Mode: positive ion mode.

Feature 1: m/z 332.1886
56.0499 75 C3H6N+
67.0545 13 C5H7+
69.0701 12 C5H9+
74.0602 10 C3H8NO+
81.0700 26 C6H9+
83.0856 10 C6H11+
90.0372 20 C3H8NS+
93.0699 9 C7H9+
95.0854 47 C7H11+
102.0549 100 C4H8NO2+
105.0699 7 C8H9+
107.0854 7 C8H11+
109.1012 11 C8H13+
118.0320 8 C4H8NOS+
119.0853 8 C9H11+
121.1011 10 C9H13+
135.1167 7 C10H15+
136.0426 19 C4H10NO2S+
149.0596 24 C9H9O2+
161.1325 15 C12H17+
171.1201 26 C10H19S+
179.1428 18 C12H19O+
227.1374 12
236.1427 8
245.1478 36
284.1529 7
314.1778 8 C16H28NO3S+ (H2O lost)
332.1886 33 C16H30NO4S+ (precursor)
What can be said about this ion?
Composition C16H30NO4S+; not identified further. Likely class: Carboxylic acids and derivatives. Observed at 275 s.

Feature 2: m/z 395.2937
81.0700 60 C6H9+
85.0285 17 C4H5O2+
93.0698 26 C7H9+
95.0855 31 C7H11+
105.0697 29 C8H9+
107.0854 37 C8H11+
109.1011 24 C8H13+
119.0854 18 C9H11+
121.1011 18 C9H13+
131.0855 24 C10H11+
133.1010 27
135.1167 26 C10H15+
143.0855 16 C11H11+
145.1012 38 C11H13+
147.1167 21 C11H15+
157.1012 57 C12H13+
159.1167 35 C12H15+
173.1322 16 C13H17+
183.1167 17 C14H15+
185.1323 23 C14H17+
197.1325 19 C15H17+
199.1478 21 C15H19+
211.1484 37 C16H19+
213.1642 18 C16H21+
239.1793 18 C18H23+
253.1947 70 C19H25+
335.1464 34
395.2936 100 C27H39O2+ (precursor)
Annotation?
Composition C27H39O2+; not identified further. Likely class: Steroids and steroid derivatives. Observed at 277 s.

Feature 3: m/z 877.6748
81.0699 6 C6H9+
83.0856 4 C6H11+
95.0854 8 C7H11+
105.0698 5 C8H9+
107.0854 6 C8H11+
111.0803 7 C7H11O+
113.0960 4 C7H13O+
119.0854 4 C9H11+
121.1011 4 C9H13+
129.0908 26 C7H13O2+
135.1166 6 C10H15+
145.1010 8 C11H13+
147.1168 6 C11H15+
159.1167 7 C12H15+
161.1323 6 C12H17+
187.1479 4 C14H19+
213.1634 6 C16H21+
215.1795 5 C16H23+
227.1792 7 C17H23+
239.1792 5 C18H23+
241.1947 6 C18H25+
253.1946 11 C19H25+
323.2729 11 C24H35+
349.2889 18 C26H37+
367.2993 20 C26H39O+
385.3099 100 C26H41O2+
386.3133 8
403.3203 38 C26H43O3+
Best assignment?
Composition C52H93O10+; not identified further. Observed at 290 s.

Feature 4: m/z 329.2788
57.0703 2
60.0812 2
67.0545 2
69.0702 2
71.0856 2
81.0700 4 C6H9+
83.0856 1 C6H11+
84.0808 100 C5H10N+
85.0284 31
85.0842 2
86.0318 2
87.0441 2
93.0698 2 C7H9+
95.0854 4 C7H11+
98.9753 1
107.0854 2 C8H11+
109.1011 2 C8H13+
123.1167 4 C9H15+
129.1021 4 C6H13N2O+
130.0861 13 C6H12NO2+
147.1125 6 C6H15N2O2+
167.1429 4
185.1534 3
190.9862 1
266.2473 14 C17H32NO+ (CH5NO2 lost)
269.1741 5
270.1773 1
329.2799 18 C18H37N2O3+ (precursor)
Annotation?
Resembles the [M+H]+ spectrum of FA 11:1 amide of lysine (m/z 313.2486); the precursor differs by +CH4. (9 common, 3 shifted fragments) Ion C18H37N2O3+, neutral C18H36N2O3. The link is tentative. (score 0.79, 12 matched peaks). Observed at 308 s.

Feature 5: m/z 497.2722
60.0812 14
67.0546 5 C5H7+
69.0701 8 C5H9+
79.0543 9 C6H7+
81.0700 10 C6H9+
85.0284 27 C4H5O2+
87.0263 25
89.0596 14 C4H9O2+
91.0542 6 C7H7+
93.0697 10 C7H9+
95.0855 13 C7H11+
105.0697 7 C8H9+
107.0855 7 C8H11+
113.0418 10
119.0856 6 C9H11+
126.0221 8
133.0856 7
144.1019 5
162.9996 5 C6H4NaO4+
165.0907 5 C10H13O2+
171.1381 9 C10H19O2+
199.0211 21 C6H8NaO6+
217.0318 64 C6H10NaO7+
321.2396 100 C18H34NaO3+
322.2428 8
377.1926 6 C19H30NaO6+
437.2159 5 C21H34NaO8+ (C3H8O lost)
447.3476 6
What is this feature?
Likely formula C24H42O9 ([M+Na]+, ion C24H42NaO9+). Observed at 318 s.

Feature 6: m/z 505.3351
59.0496 11 C3H7O+
60.0812 9
67.0546 11 C5H7+
79.0544 10 C6H7+
81.0700 19 C6H9+
85.0284 41 C4H5O2+
89.0597 18 C4H9O2+
91.0544 8 C7H7+
93.0699 14 C7H9+
95.0854 17 C7H11+
105.0699 11 C8H9+
107.0855 12 C8H11+
109.1012 12 C8H13+
119.0854 12 C9H11+
121.1009 11 C9H13+
131.0853 8 C10H11+
133.0860 11
133.1011 13
135.1170 9 C10H15+
145.1008 10 C11H13+
147.1171 10 C11H15+
159.1163 8 C12H15+
187.1480 9 C14H19+
229.1592 8 C16H21O+
247.1691 18 C16H23O2+
248.1717 6
249.1848 14 C16H25O2+
505.3348 100 C24H50NaO9+ (precursor)
What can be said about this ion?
Likely formula C24H50O9 ([M+Na]+, ion C24H50NaO9+). Likely class: Organooxygen compounds. Another ion of the same compound would help confirm this. Observed at 327 s.

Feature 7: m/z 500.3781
57.0703 22 C4H9+
69.0700 7 C5H9+
71.0858 35 C5H11+
73.0650 6 C4H9O+
81.0700 5 C6H9+
84.0807 5
85.0285 12 C4H5O2+
86.0965 26
87.0441 6 C4H7O2+
89.0597 100 C4H9O2+
91.0541 5 C7H7+
95.0854 7 C7H11+
98.9752 5
117.0908 5 C6H13O2+
119.0855 14 C9H11+
133.0859 46
143.0020 8
161.0120 6
177.1123 14 C8H17O4+
201.1848 6 C12H25O2+
245.2109 5 C14H29O3+
410.2558 9
410.7597 6
431.1783 6
437.1278 14
447.3460 6
451.2581 12
451.7602 9
Identity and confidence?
Composition C24H54NO9+; not identified further. Observed at 329 s.

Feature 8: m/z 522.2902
55.0547 2
67.0545 3
69.0701 7 C5H9+
79.0542 2
81.0699 6 C6H9+
83.0856 1
85.0283 2
88.0393 2
89.0597 3
91.0541 7 C7H7+
93.0699 4 C7H9+
95.0854 7 C7H11+
105.0698 9 C8H9+
107.0854 4
109.1011 4
119.0854 26 C9H11+
121.1010 2
133.1010 15
135.1166 1
147.1167 7 C11H15+
162.1125 1
173.1327 1
175.1480 100 C13H19+
176.1514 6
193.1584 2
337.2725 1
415.2322 3
447.3474 1
What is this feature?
Likely formula C24H40O11 ([M+NH4]+, ion C24H44NO11+). Observed at 344 s.

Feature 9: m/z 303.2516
55.0547 18 C4H7+
57.0339 9 C3H5O+
57.0703 100 C4H9+
67.0545 32 C5H7+
69.0702 39 C5H9+
71.0494 42
71.0858 80 C5H11+
73.0650 49
81.0700 57 C6H9+
83.0856 28 C6H11+
85.1012 53 C6H13+
93.0698 9
95.0854 90 C7H11+
97.1011 27 C7H13+
107.0854 10
109.1012 58 C8H13+
111.1165 16 C8H15+
121.1012 11
123.1167 21 C9H15+
127.1114 9
137.1323 16 C10H17+
172.9521 9
191.1791 11
197.1434 10
211.2055 27 C14H27O+ (C3H8O3 lost)
228.9779 21
285.2418 61 C17H33O3+ (H2O lost)
287.2035 25
What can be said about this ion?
Tentative: MG 14:0 (C17H34O4, [M+H]+). Branching and the place of the chain on the backbone are not determined. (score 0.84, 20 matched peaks). Observed at 352 s.

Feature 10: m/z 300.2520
55.0546 5 C4H7+
57.0703 5 C4H9+
67.0545 4 C5H7+
69.0701 9 C5H9+
70.0653 5 C4H8N+
73.0285 4 C3H5O2+
81.0699 6 C6H9+
82.0651 4 C5H8N+
83.0855 7 C6H11+
86.0599 4 C4H8NO+
89.0596 6
95.0854 6 C7H11+
97.1011 8 C7H13+
98.0599 8 C5H8NO+
98.9753 4
99.0440 5 C5H7O2+
100.0756 5 C5H10NO+
109.1012 5 C8H13+
116.0705 45 C5H10NO2+
117.0545 9 C5H9O3+
118.0859 4 C5H12NO2+
184.2058 38 C12H26N+
195.1377 7
222.2214 5 C15H28N+ (C2H6O3 lost)
240.2319 38 C15H30NO+ (C2H4O2 lost)
282.2421 10 C17H32NO2+ (H2O lost)
283.1932 4
300.2523 100 C17H34NO3+ (precursor)
Which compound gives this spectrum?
Best ion formula, uncertain: C17H34NO3+. Observed at 354 s.

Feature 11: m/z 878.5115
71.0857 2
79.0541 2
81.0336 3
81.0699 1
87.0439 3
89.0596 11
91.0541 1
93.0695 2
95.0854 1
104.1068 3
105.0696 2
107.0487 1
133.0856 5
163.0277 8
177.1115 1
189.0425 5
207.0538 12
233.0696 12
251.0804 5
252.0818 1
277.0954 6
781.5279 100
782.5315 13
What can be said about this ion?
Unknown. Observed at 367 s.

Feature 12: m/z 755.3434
67.0545 30 C5H7+
79.0543 42 C6H7+
81.0699 21 C6H9+
89.0597 19 C4H9O2+
91.0541 32 C7H7+
93.0698 49 C7H9+
95.0854 82 C7H11+
104.1068 77 C5H14NO+
105.0698 30 C8H9+
107.0854 23 C8H11+
117.0697 25 C9H9+
119.0854 29 C9H11+
121.1011 30 C9H13+
129.0697 25 C10H9+
131.0854 19 C10H11+
133.1010 23
141.0696 18 C11H9+
143.0854 17 C11H11+
145.1011 34 C11H13+
155.0854 21 C12H11+
159.1168 16 C12H15+
169.1012 19 C13H13+
171.1164 20 C13H15+
183.1166 22 C14H15+
184.0732 25 C9H12O4+•
197.1323 21 C15H17+
253.1947 100 C19H25+
755.3452 17 C32H55N2O18+ (precursor)
Which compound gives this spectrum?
The ion is best explained as C32H55N2O18+. Observed at 374 s.

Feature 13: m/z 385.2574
55.0546 12 C4H7+
57.0703 25 C4H9+
60.0812 7
67.0545 58 C5H7+
69.0337 7
69.0701 24 C5H9+
71.0858 15
79.0543 49 C6H7+
81.0700 84 C6H9+
83.0856 18 C6H11+
85.0284 65
91.0541 7 C7H7+
93.0698 83 C7H9+
95.0854 100 C7H11+
97.1011 12 C7H13+
107.0854 76 C8H11+
109.1011 70 C8H13+
121.1011 91 C9H13+
123.1167 43 C9H15+
135.1167 91 C10H15+
137.1324 8 C10H17+
149.1324 91 C11H17+
163.1480 30 C12H19+
177.1639 9 C13H21+
205.1950 98
206.1984 6
265.2155 9 C17H29O2+
385.2554 27 C21H37O6+ (precursor)
Best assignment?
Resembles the [M+H]+ spectrum of MG 18:3 (m/z 353.2686); the precursor differs by +O2. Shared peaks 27, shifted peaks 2. Formula C21H36O6, [M+H]+. Treat the relationship as a lead only. Observed at 403 s.

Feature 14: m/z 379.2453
55.0547 3 C4H7+
57.0703 4 C4H9+
59.0496 3 C3H7O+
67.0545 6 C5H7+
69.0702 5 C5H9+
71.0858 4 C5H11+
73.0650 3 C4H9O+
81.0700 16 C6H9+
83.0855 3 C6H11+
85.0283 3 C4H5O2+
89.0598 5
93.0698 4 C7H9+
95.0855 16 C7H11+
97.1010 4 C7H13+
107.0853 6 C8H11+
109.1010 9 C8H13+
116.0706 7
121.1008 6 C9H13+
123.1167 8 C9H15+
135.1168 10 C10H15+
137.1329 4 C10H17+
149.1331 5 C11H17+
219.2102 9 C16H27+
237.2212 8 C16H29O+
259.2012 5
319.2238 30 C18H32NaO3+ (C2H4O2 lost)
320.2945 4
379.2455 100 C20H36NaO5+ (precursor)
What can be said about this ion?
Likely formula C20H36O5 ([M+Na]+, ion C20H36NaO5+). Observed at 424 s.

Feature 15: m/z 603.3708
57.0703 2 C4H9+
71.0858 3 C5H11+
73.0286 2 C3H5O2+
73.0648 1 C4H9O+
79.0542 1 C6H7+
81.0700 2 C6H9+
85.1012 2 C6H13+
87.0440 4 C4H7O2+
89.0597 13 C4H9O2+
93.0696 1 C7H9+
95.0854 2 C7H11+
101.0596 1 C5H9O2+
107.0852 1 C8H11+
109.1008 1 C8H13+
115.0752 1 C6H11O2+
121.0648 1 C8H9O+
121.1008 1 C9H13+
133.0858 6
135.1165 1 C10H15+
177.1120 2 C8H17O4+
221.1383 1 C10H21O5+
227.2004 1 C14H27O2+
255.2314 12 C16H31O2+
256.2349 1
403.1931 2 C17H32NaO9+
447.3480 1 C28H47O4+
557.3640 1 C28H54NaO9+ (CH2O2 lost)
603.3711 100 C29H56NaO11+ (precursor)
Best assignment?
Likely formula C29H56O11 ([M+Na]+, ion C29H56NaO11+). Another ion of the same compound would help confirm this. Observed at 426 s.

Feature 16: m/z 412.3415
60.0812 10 C3H10N+
67.0545 15 C5H7+
69.0701 8 C5H9+
79.0542 5 C6H7+
81.0699 27 C6H9+
83.0856 7 C6H11+
85.0284 100 C4H5O2+
93.0698 10 C7H9+
95.0854 32 C7H11+
97.1009 6 C7H13+
107.0854 11 C8H11+
109.1010 21 C8H13+
121.1010 14 C9H13+
123.1166 10 C9H15+
135.1166 13 C10H15+
137.1322 8 C10H17+
149.1323 14 C11H17+
150.0914 6 C9H12NO+
163.1480 9 C12H19+
177.1631 7 C13H21+
233.2259 12 C17H29+
266.2838 13 C18H36N+
346.3105 33 C23H40NO+ (CH6O3 lost)
353.2678 6 C21H37O4+ (C3H9N lost)
364.3199 6 C23H42NO2+ (CH4O2 lost)
376.3201 14 C24H42NO2+ (2 H2O lost)
394.3307 20 C24H44NO3+ (H2O lost)
412.3416 55 C24H46NO4+ (precursor)
Which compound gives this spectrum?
acylcarnitine; CAR 17:1; C24H45NO4; [M+H]+. Observed at 428 s.

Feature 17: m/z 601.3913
55.0546 2 C4H7+
57.0702 5 C4H9+
59.0494 2 C3H7O+
67.0545 3 C5H7+
69.0700 2 C5H9+
71.0858 4 C5H11+
73.0285 3 C3H5O2+
73.0649 2 C4H9O+
81.0699 5 C6H9+
83.0854 2 C6H11+
85.1011 3 C6H13+
87.0440 6 C4H7O2+
89.0596 18 C4H9O2+
91.0540 2 C7H7+
93.0698 2 C7H9+
95.0854 6 C7H11+
97.1009 2 C7H13+
107.0853 3 C8H11+
109.1009 2 C8H13+
121.1009 3 C9H13+
133.0860 8
135.1167 2 C10H15+
149.1322 2 C11H17+
177.1120 3 C8H17O4+
345.3166 2
447.3451 2
457.2753 2 C22H42NaO8+
601.3917 100 C30H58NaO10+ (precursor)
Identity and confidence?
Likely formula C30H58O10 ([M+Na]+, ion C30H58NaO10+). Another ion of the same compound would help confirm this. Observed at 457 s.

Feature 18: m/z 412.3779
55.0546 3 C4H7+
57.0703 4 C4H9+
69.0700 5 C5H9+
70.0653 4 C4H8N+
71.0857 3 C5H11+
72.0445 3 C3H6NO+
74.0602 3 C3H8NO+
81.0699 2 C6H9+
82.0653 3 C5H8N+
83.0856 5 C6H11+
86.0600 3 C4H8NO+
87.0439 2 C4H7O2+
97.1011 6 C7H13+
98.0600 8 C5H8NO+
99.0439 4 C5H7O2+
100.0754 4 C5H10NO+
111.1166 2 C8H15+
116.0705 43 C5H10NO2+
117.0544 9 C5H9O3+
118.0861 4 C5H12NO2+
296.3304 24 C20H42N+
297.3334 2
334.3478 4 C23H44N+ (C2H6O3 lost)
352.3573 32 C23H46NO+ (C2H4O2 lost)
353.3610 4
384.3835 3 C24H50NO2+ (CO lost)
394.3683 8 C25H48NO2+ (H2O lost)
412.3782 100 C25H50NO3+ (precursor)
Identity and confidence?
Composition C25H50NO3+; not identified further. Observed at 529 s.

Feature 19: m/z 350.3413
55.0548 1 C4H7+
67.0546 1 C5H7+
69.0700 2 C5H9+
70.0654 8 C4H8N+
78.9169 1
81.0699 5 C6H9+
83.0857 2 C6H11+
84.0658 1
88.0758 2 C4H10NO+
95.0852 3 C7H11+
96.0811 1 C6H10N+
100.0755 5 C5H10NO+
109.1013 3 C8H13+
126.0914 5 C7H12NO+
241.1773 1
244.1121 1
298.1976 1
332.3314 2 C23H42N+ (H2O lost)
350.3417 100 C23H44NO+ (precursor)
Identity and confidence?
Likely formula C23H43NO ([M+H]+, ion C23H44NO+). Observed at 566 s.

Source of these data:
Source: Homo sapiens
MS platform: Q Exactive
Study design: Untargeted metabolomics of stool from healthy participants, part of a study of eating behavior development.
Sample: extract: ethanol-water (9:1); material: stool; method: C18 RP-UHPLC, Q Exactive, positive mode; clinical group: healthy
Data set: SEED Group - Eating behavior development in infants
Repository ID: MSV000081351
